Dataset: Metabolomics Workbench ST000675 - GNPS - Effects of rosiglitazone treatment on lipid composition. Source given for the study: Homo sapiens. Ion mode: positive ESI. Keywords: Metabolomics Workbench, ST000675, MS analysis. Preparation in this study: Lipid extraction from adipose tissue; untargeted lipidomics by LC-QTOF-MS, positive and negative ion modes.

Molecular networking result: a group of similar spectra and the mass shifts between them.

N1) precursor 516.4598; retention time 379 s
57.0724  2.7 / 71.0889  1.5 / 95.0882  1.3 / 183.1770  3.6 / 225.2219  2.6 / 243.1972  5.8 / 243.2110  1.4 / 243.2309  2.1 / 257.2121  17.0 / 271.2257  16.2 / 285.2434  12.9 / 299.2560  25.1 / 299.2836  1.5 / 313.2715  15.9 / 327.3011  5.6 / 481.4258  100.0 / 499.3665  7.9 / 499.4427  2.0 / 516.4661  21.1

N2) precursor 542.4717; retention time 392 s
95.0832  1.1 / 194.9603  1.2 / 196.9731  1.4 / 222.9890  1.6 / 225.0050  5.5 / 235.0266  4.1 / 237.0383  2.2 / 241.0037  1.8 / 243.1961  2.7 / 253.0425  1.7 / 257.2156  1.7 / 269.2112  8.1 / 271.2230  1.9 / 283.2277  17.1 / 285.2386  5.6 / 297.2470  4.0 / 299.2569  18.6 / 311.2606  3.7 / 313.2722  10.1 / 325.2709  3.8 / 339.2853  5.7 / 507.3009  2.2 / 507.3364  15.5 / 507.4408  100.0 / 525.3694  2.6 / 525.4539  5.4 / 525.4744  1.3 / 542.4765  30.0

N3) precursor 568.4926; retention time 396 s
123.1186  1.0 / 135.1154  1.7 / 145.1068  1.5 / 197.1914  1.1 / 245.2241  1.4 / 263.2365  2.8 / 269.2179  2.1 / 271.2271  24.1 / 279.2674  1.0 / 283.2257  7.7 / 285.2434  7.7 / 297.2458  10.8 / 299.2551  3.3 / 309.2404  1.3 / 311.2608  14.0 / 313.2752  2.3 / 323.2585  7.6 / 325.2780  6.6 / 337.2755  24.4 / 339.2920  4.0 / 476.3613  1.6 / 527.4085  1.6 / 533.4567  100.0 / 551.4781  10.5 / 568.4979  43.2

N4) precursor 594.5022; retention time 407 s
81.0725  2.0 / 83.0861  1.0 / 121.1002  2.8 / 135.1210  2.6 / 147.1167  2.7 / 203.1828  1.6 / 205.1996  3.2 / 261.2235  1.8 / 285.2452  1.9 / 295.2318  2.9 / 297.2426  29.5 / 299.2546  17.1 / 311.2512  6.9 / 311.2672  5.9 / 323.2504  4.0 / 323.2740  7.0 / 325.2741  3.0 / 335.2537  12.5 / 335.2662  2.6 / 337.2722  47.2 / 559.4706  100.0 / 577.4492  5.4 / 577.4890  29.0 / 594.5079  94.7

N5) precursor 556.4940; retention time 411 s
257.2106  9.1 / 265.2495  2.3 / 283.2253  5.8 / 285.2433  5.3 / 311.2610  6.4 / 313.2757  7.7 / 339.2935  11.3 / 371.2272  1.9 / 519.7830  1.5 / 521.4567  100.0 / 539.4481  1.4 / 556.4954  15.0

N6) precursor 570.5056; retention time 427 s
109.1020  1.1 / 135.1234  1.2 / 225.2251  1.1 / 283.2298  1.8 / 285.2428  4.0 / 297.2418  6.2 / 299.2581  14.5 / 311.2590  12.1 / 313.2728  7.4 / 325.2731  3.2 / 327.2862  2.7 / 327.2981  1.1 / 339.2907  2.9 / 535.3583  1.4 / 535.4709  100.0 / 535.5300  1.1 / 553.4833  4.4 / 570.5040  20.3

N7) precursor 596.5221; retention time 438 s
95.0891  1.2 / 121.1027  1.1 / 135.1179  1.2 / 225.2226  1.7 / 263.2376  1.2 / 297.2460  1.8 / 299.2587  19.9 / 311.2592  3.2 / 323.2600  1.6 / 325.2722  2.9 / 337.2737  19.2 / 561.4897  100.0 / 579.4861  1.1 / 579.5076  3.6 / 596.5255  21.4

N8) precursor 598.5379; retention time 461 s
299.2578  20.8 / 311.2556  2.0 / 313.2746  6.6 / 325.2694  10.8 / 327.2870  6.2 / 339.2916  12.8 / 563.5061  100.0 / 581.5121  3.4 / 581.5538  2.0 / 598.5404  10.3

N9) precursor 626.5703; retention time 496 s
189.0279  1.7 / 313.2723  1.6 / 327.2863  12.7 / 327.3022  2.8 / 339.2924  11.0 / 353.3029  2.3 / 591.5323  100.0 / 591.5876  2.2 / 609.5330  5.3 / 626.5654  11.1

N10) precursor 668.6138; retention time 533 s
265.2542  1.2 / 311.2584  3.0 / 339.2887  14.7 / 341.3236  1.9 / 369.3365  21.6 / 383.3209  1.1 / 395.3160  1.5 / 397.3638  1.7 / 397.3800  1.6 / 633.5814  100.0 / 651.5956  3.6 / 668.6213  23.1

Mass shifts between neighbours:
N7 = N6 +C2H2 (26.0165)
N7 = N3 +C2H4 (28.0295)
N7 = N4 +H2 (2.0199)
N8 = N6 +C2H4 (28.0323)
N6 = N1 +C4H6 (54.0458)
N6 = N2 +C2H4 (28.0339)
N9 = N6 +C4H8 (56.0648)
N8 = N5 +C3H6 (42.0439)
N10 = N8 +C5H10 (70.0759)

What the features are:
N7: Best ion formula, uncertain: C36H70NO5+.
N6: Likely formula C34H64O5 ([M+NH4]+, ion C34H68NO5+).
N3: Level 3: DG 31:2 | C34H62O5 | [M+NH4]+.
N4: Likely formula C36H64O5 ([M+NH4]+, ion C36H68NO5+). Class: Glycerolipids.
N8: Fragments are those of a diacylglycerol. Mass fits DG 15:0_18:1, C36H68O5, as [M+NH4]+.
N1: diacylglycerol; DG 27:0; C30H58O5; [M+NH4]+. Sum composition; the individual chains are not resolved.
N2: Best ion formula, uncertain: C32H64NO5+.
N9: Likely formula C38H72O5 ([M+NH4]+, ion C38H76NO5+).
N5: Likely formula C33H62O5 ([M+NH4]+, ion C33H66NO5+).
N10: Assigned ions: 633.5814 C41H77O4+, 369.3365 C23H45O3+, 339.2887 C21H39O3+. Head-group and chain ions give diacylglycerol: DG 18:1_20:0, C41H78O5, [M+NH4]+.
